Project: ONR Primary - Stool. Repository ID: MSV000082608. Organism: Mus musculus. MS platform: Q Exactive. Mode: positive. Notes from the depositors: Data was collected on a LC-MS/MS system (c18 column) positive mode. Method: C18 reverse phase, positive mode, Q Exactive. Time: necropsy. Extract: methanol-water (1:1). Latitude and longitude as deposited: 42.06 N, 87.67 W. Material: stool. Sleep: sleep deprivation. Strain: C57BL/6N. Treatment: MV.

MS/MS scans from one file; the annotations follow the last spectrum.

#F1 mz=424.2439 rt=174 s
70.0656 / 6.92 (C4H8N+)
72.0811 / 6.54 (C4H10N+)
74.0604 / 5.60 (C3H8NO+)
86.0966 / 20.78 (C5H12N+)
91.9140 / 7.65
100.0756 / 45.63 (C5H10NO+)
118.0861 / 100.00 (C5H12NO2+)
138.8872 / 6.08
145.1440 / 5.92
206.1070 / 7.26
231.1703 / 41.38 (C11H23N2O3+ (loss of C10H11NO3))
259.1646 / 13.27 (C12H23N2O4+ (loss of C9H11NO2))
261.9984 / 7.28
368.7746 / 5.58
408.4646 / 5.57
#F2 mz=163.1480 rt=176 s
55.0183 / 5.27
69.0700 / 7.04 (C5H9+ (loss of C7H10))
79.0544 / 21.99 (C6H7+ (loss of C6H12))
80.9451 / 5.32
81.0700 / 19.53 (C6H9+ (loss of C6H10))
91.0545 / 6.70 (C7H7+ (loss of C5H12))
91.9116 / 4.68
93.0697 / 42.58 (C7H9+ (loss of C5H10))
95.0855 / 17.92 (C7H11+ (loss of C5H8))
105.0694 / 6.81 (C8H9+ (loss of C4H10))
107.0488 / 5.30
107.0854 / 100.00 (C8H11+ (loss of C4H8))
113.9636 / 38.54
116.9660 / 18.37
117.0698 / 7.90
119.0854 / 18.10 (C9H11+ (loss of C3H8))
120.0883 / 5.48
121.1010 / 43.53 (C9H13+ (loss of C3H6))
131.9745 / 5.60
135.0433 / 6.98
135.0799 / 6.20
135.1167 / 27.51 (C10H15+ (loss of C2H4))
136.0755 / 6.28
139.9817 / 27.51
145.1005 / 9.27
149.9162 / 4.59
163.1477 / 49.12 (C12H19+ precursor)
#F3 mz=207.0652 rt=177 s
56.9652 / 3.08
84.9601 / 3.10
91.0542 / 37.23 (C7H7+ benzyl/tropylium)
105.0337 / 4.01 (C7H5O+ (loss of C4H6O3))
109.0651 / 3.67
119.0489 / 78.91 (C8H7O+ (loss of C3H4O3))
119.0855 / 3.88
133.1009 / 3.16
147.0439 / 66.94 (C9H7O2+ coumaroyl acylium)
147.0802 / 14.77
147.1169 / 6.62
148.1216 / 2.63
149.0603 / 4.05
175.0387 / 100.00 (C10H7O3+ (loss of CH4O))
192.0410 / 20.39 (C10H8O4+•)
207.0649 / 49.78 (C11H11O4+ precursor)
#F4 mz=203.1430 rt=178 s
105.0699 / 3.52
119.0854 / 53.47 (C9H11+ (loss of C5H8O))
133.0646 / 2.07
157.1010 / 4.05 (C12H13+ (loss of C2H6O))
159.1167 / 100.00 (C12H15+ (loss of C2H4O))
160.1200 / 6.64
185.1329 / 5.54 (C14H17+ (loss of H2O))
203.1426 / 40.99 (C14H19O+ precursor)
#F5 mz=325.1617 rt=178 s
75.8777 / 3.62
78.9273 / 4.23
81.0701 / 4.02 (C6H9+)
84.0808 / 4.54
99.0807 / 3.92
103.8928 / 4.21
231.9623 / 4.46
244.0418 / 28.69
261.1661 / 5.01
263.1613 / 100.00 (C14H24NaO3+ (loss of CH2O3))
307.1520 / 24.57 (C15H24NaO5+ (loss of H2O))
325.1608 / 50.83 (C15H26NaO6+ precursor)
#F6 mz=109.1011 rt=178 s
55.0547 / 8.17 (C4H7+ (loss of C4H6))
67.0545 / 100.00 (C5H7+ (loss of C3H6))
68.0578 / 2.05
69.0701 / 4.31 (C5H9+ (loss of C3H4))
72.9374 / 3.44
77.9988 / 2.87
79.0543 / 5.26 (C6H7+ (loss of C2H6))
81.0335 / 2.19
81.0699 / 31.35 (C6H9+ (loss of C2H4))
86.0063 / 2.09
87.0040 / 15.77
90.9477 / 2.21
107.0855 / 4.35
109.1010 / 96.29 (C8H13+ precursor)
#F7 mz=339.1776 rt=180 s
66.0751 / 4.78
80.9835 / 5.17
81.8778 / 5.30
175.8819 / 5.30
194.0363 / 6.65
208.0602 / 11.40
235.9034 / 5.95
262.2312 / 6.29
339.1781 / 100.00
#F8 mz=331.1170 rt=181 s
84.0807 / 3.49
123.0439 / 19.40 (C7H7O2+)
144.1019 / 2.39
149.0596 / 100.00 (C9H9O2+ (loss of C9H10O4))
150.0627 / 3.55
161.0592 / 3.51
165.0542 / 13.18 (C9H9O3+ (loss of C9H10O3))
280.0736 / 2.23
295.0959 / 10.80 (C18H15O4+ (loss of 2 H2O))
313.1063 / 18.01 (C18H17O5+ (loss of H2O))
#F9 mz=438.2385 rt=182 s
72.0810 / 27.51 (C4H10N+)
119.0487 / 3.69 (C8H7O+)
147.0438 / 99.37 (C9H7O2+ coumaroyl acylium)
148.0472 / 4.48
203.1172 / 11.07 (C12H15N2O+)
204.1017 / 100.00 (C12H14NO2+)
205.1056 / 4.19
218.1177 / 5.44
221.1279 / 11.13 (C12H17N2O2+)
274.1918 / 10.20 (C16H24N3O+ (loss of C9H8O3))
275.1745 / 22.14 (C16H23N2O2+ (loss of C9H9NO2))
292.2012 / 60.50 (C16H26N3O2+ (loss of C9H6O2))
293.2047 / 2.35
421.2115 / 2.23 (C25H29N2O4+ (loss of NH3))
438.2389 / 40.75 (C25H32N3O4+ precursor)
#F10 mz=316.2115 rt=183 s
70.0653 / 7.18 (C4H8N+)
78.0622 / 6.49
84.0807 / 24.55 (C5H10N+)
100.0759 / 10.47 (C5H10NO+)
101.0599 / 9.08 (C5H9O2+)
107.0492 / 9.84 (C7H7O+)
112.0758 / 13.18 (C6H10NO+)
123.0437 / 6.65 (C7H7O2+ (loss of C9H23NO3))
140.0695 / 9.50 (C7H10NO2+ (loss of C9H20O3))
149.0597 / 8.42 (C9H9O2+ (loss of C7H21NO3))
150.0637 / 6.93
184.1335 / 13.77 (C10H18NO2+ (loss of C6H12O3))
210.0959 / 6.32
219.8152 / 6.63
229.0180 / 7.14
252.1954 / 42.02 (C15H26NO2+ (loss of CH2O2 + H2O))
270.2059 / 100.00 (C15H28NO3+ (loss of CH2O2))
280.1913 / 34.69 (C16H26NO3+ (loss of 2 H2O))
316.2116 / 95.85 (C16H30NO5+ precursor)
#F11 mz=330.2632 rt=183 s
70.0652 / 6.44 (C4H8N+)
86.0966 / 9.30 (C5H12N+)
92.1194 / 6.08
117.9591 / 7.06
149.0603 / 40.70 (C9H9O2+ (loss of C9H27NO2))
170.1113 / 6.38
294.2431 / 24.44 (C18H32NO2+ (loss of 2 H2O))
312.2527 / 11.19 (C18H34NO3+ (loss of H2O))
330.2622 / 100.00 (C18H36NO4+ precursor)
#F12 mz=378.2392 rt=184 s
60.0054 / 2.49
70.0651 / 3.49
72.0810 / 46.53 (C4H10N+)
86.0964 / 100.00 (C5H12N+)
91.9124 / 3.27
120.0807 / 9.77 (C8H10N+)
133.0288 / 2.62
147.9809 / 3.04
166.0864 / 5.12 (C9H12NO2+)
171.1796 / 2.87
185.1646 / 60.06 (C10H21N2O+ (loss of C10H11NO3))
213.1594 / 21.02 (C11H21N2O2+ (loss of C9H11NO2))
265.1537 / 3.67
265.7794 / 3.07
271.2639 / 2.99
#F13 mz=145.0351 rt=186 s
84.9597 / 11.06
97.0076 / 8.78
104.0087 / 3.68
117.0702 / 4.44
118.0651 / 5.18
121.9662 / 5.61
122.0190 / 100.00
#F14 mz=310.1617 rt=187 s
79.0544 / 2.25 (C6H7+)
81.0336 / 2.50 (C5H5O+)
81.0700 / 13.53 (C6H9+)
82.0654 / 2.49 (C5H8N+)
91.0541 / 3.18 (C7H7+)
93.0697 / 2.59 (C7H9+)
95.0855 / 3.53 (C7H11+)
99.0804 / 8.95 (C6H11O+)
107.0487 / 2.52 (C7H7O+)
107.0853 / 2.12 (C8H11+)
109.0648 / 20.83 (C7H9O+)
110.0675 / 3.00
114.9956 / 2.28
123.0805 / 2.81 (C8H11O+ (loss of C6H14NNaO4))
127.0753 / 3.92 (C7H11O2+ (loss of C7H14NNaO3))
131.0848 / 2.97 (C10H11+ (loss of C4H14NNaO5))
133.1016 / 2.15 (C10H13+ (loss of C4H12NNaO5))
228.0475 / 30.10
229.0553 / 11.35
255.7908 / 2.32
291.1964 / 9.09
292.1512 / 35.06 (C14H23NNaO4+ (loss of H2O))
310.1621 / 100.00 (C14H25NNaO5+ precursor)
#F15 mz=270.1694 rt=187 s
84.0807 / 28.88 (C5H10N+ (loss of C9H14O4))
86.0964 / 8.34 (C5H12N+ (loss of C9H12O4))
110.0597 / 4.81 (C6H8NO+ (loss of C8H16O3))
110.0711 / 2.99
110.0959 / 3.54
112.1119 / 16.03 (C7H14N+ (loss of C7H10O4))
138.0909 / 2.74
156.1026 / 3.55
164.1049 / 2.11
173.1285 / 9.75
182.1535 / 2.44
206.1537 / 3.16
208.1330 / 3.26
208.7683 / 2.49
234.1486 / 4.13 (C14H20NO2+ (loss of 2 H2O))
252.1590 / 100.00 (C14H22NO3+ (loss of H2O))
253.1619 / 3.95
270.1697 / 80.86 (C14H24NO4+ precursor)
#F16 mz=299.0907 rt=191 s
58.9540 / 5.42
84.9372 / 5.35
86.9686 / 6.50
91.9145 / 7.39
123.0441 / 7.34 (C7H7O2+ (loss of C10H8O3))
266.0571 / 23.99 (C16H10O4+•)
281.0802 / 70.65 (C17H13O4+ (loss of H2O))
299.0904 / 100.00 (C17H15O5+ precursor)
#F17 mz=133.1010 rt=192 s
55.0547 / 3.83
67.0544 / 4.34 (C5H7+ (loss of C5H6))
79.0543 / 3.09
86.0964 / 2.26
91.0541 / 46.83 (C7H7+ (loss of C3H6))
92.0575 / 2.41
105.0697 / 100.00 (C8H9+ (loss of C2H4))
106.0730 / 4.90
131.0851 / 4.75
133.1010 / 79.25 (C10H13+ precursor)
#F18 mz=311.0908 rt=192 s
107.0490 / 7.01 (C7H7O+)
145.0648 / 4.70 (C10H9O+ (loss of C8H6O4))
210.0661 / 4.32
211.0751 / 8.98 (C14H11O2+ (loss of C4H4O3))
219.0805 / 5.27 (C16H11O+ (loss of C2H4O4))
231.0800 / 2.73
237.0905 / 6.24 (C16H13O2+ (loss of C2H2O3))
247.0748 / 100.00 (C17H11O2+ (loss of CH2O2 + H2O))
248.0784 / 9.56
249.0900 / 4.46 (C17H13O2+ (loss of CH2O3))
265.0851 / 17.42 (C17H13O3+ (loss of CH2O2))
293.0795 / 3.99
311.0903 / 82.28 (C18H15O5+ precursor)
#F19 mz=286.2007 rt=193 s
72.0811 / 2.30
84.0811 / 5.91 (C5H10N+)
90.0565 / 2.93
107.0493 / 2.75
130.0648 / 100.00 (C9H8N+ (loss of C6H20O4))
130.0859 / 3.80
131.0680 / 3.18
132.0809 / 3.00
170.0603 / 3.49
175.0867 / 3.78
215.7682 / 2.89
222.1839 / 8.43
240.1956 / 58.06 (C14H26NO2+ (loss of CH2O2))
241.1995 / 3.22
286.2002 / 26.95 (C15H28NO4+ precursor)
#F20 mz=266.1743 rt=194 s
55.0547 / 11.22 (C4H7+)
69.0700 / 4.24 (C5H9+ (loss of C10H15NO3))
83.0495 / 6.61 (C5H7O+ (loss of C10H17NO2))
84.0807 / 6.84 (C5H10N+ (loss of C10H14O3))
93.9595 / 4.75
101.0597 / 21.62 (C5H9O2+ (loss of C10H15NO))
107.0490 / 26.05 (C7H7O+ (loss of C8H17NO2))
121.0647 / 9.02 (C8H9O+ (loss of C7H15NO2))
133.0651 / 7.41 (C9H9O+ (loss of C6H15NO2))
135.0808 / 4.67 (C9H11O+ (loss of C6H13NO2))
145.0646 / 6.14 (C10H9O+ (loss of C5H15NO2))
147.0802 / 38.01 (C10H11O+ (loss of C5H13NO2))
166.1225 / 61.23 (C10H16NO+ (loss of C5H8O2))
173.0960 / 47.71 (C12H13O+ (loss of C3H11NO2))
247.0753 / 5.56
248.0791 / 6.76
249.0902 / 6.16
252.2994 / 4.41
266.1743 / 100.00 (C15H24NO3+ precursor)

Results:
F1 (424.2439): Ion C21H34N3O6+, likely [M+H]+ of C21H33N3O6; structure open. Likely class: Carboxylic acids and derivatives.
F2 (163.1480): Composition C12H19+; not identified further.
F3 (207.0652): Level 2: Sinapic acid | C11H12O5 | [M+H-H2O]+ | COc1cc(C=CC(=O)O)cc(OC)c1O A positional isomer or stereoisomer could give the same spectrum. Compound class: Phenylpropanoids and polyketides > Cinnamic acids and derivatives.
F4 (203.1430): Composition C14H19O+; not identified further.
F5 (325.1617): Ion C15H26NaO6+, likely [M+Na]+ of C15H26O6; structure open.
F6 (109.1011): Composition C8H13+; not identified further.
F7 (339.1776): No annotation.
F8 (331.1170): Ion C18H19O6+, likely [M+H]+ of C18H18O6; structure open. Likely class: Furanoid lignans.
Structure candidates for C18H18O6 [M+H]+, most likely first: 3,4-bis[(3,4-dihydroxyphenyl)methyl]oxolan-2-one, O=C1OCC(Cc2ccc(O)c(O)c2)C1Cc1ccc(O)c(O)c1: 0.13 | O=C1OCC(Cc2cc(O)cc(O)c2)C1Cc1cc(O)cc(O)c1 (in silico): 0.06 | none of these: 0.81
F9 (438.2385): C25H31N3O4, seen as [M+H]+. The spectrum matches Dicoumaroyl Spermidine, Oc1ccc(C=CC(=O)NCCCCNCCCNC(=O)C=Cc2ccc(O)cc2)cc1 (MSI level 2). (Benzene and substituted derivatives)
F10 (316.2115): Ion C16H30NO5+, likely [M+H]+ of C16H29NO5; structure open.
F11 (330.2632): Composition C18H36NO4+; not identified further.
Structure candidates for C18H35NO4 [M+H]+, most likely first: CC1NC(CCCCCCCCCC(O)CC(=O)O)CCC1O: 0.24 | CC(O)C1CCC(CCCCCCCCCC(O)CC(=O)O)N1: 0.07 | 14-(3-carboxypropylamino)tetradecanoic acid, O=C(O)CCCCCCCCCCCCCNCCCC(=O)O: 0.04 | none of these: 0.65
F12 (378.2392): Ion C20H32N3O4+, likely [M+H]+ of C20H31N3O4; structure open. Likely class: Polypeptides.
Structure candidates for C20H31N3O4 [M+H]+, most likely first: Ile-Val-Phe, CCC(C)C(N)C(=O)NC(C(=O)NC(Cc1ccccc1)C(=O)O)C(C)C: 0.44 | Leu-Val-Phe, CC(C)CC(N)C(=O)NC(C(=O)NC(Cc1ccccc1)C(=O)O)C(C)C: 0.04 | Val-Ile-Phe, CCC(C)C(NC(=O)C(N)C(C)C)C(=O)NC(Cc1ccccc1)C(=O)O: 0.03 | none of these: 0.49
F13 (145.0351): Not annotated.
F14 (310.1617): Ion C14H25NNaO5+, likely [M+Na]+ of C14H25NO5; structure open. Another ion of the same compound would help confirm this.
F15 (270.1694): Composition C14H24NO4+; not identified further.
Structure candidates for C14H23NO4 [M+H]+, most likely first: O=C(O)CCCCCCCC(=O)C=CC=NCCO: 0.14 | CCCCCCCC(O)=C1C(=O)C(CCO)N=C1O (in silico): 0.03 | none of these: 0.83
F16 (299.0907): Composition C17H15O5+; not identified further.
F17 (133.1010): Composition C10H13+; not identified further.
F18 (311.0908): Ion C18H15O5+, likely [M+H]+ of C18H14O5; structure open.
F19 (286.2007): Best ion formula, uncertain: C15H28NO4+. Likely class: Carboxylic acids and derivatives.
F20 (266.1743): Composition C15H24NO3+; not identified further.
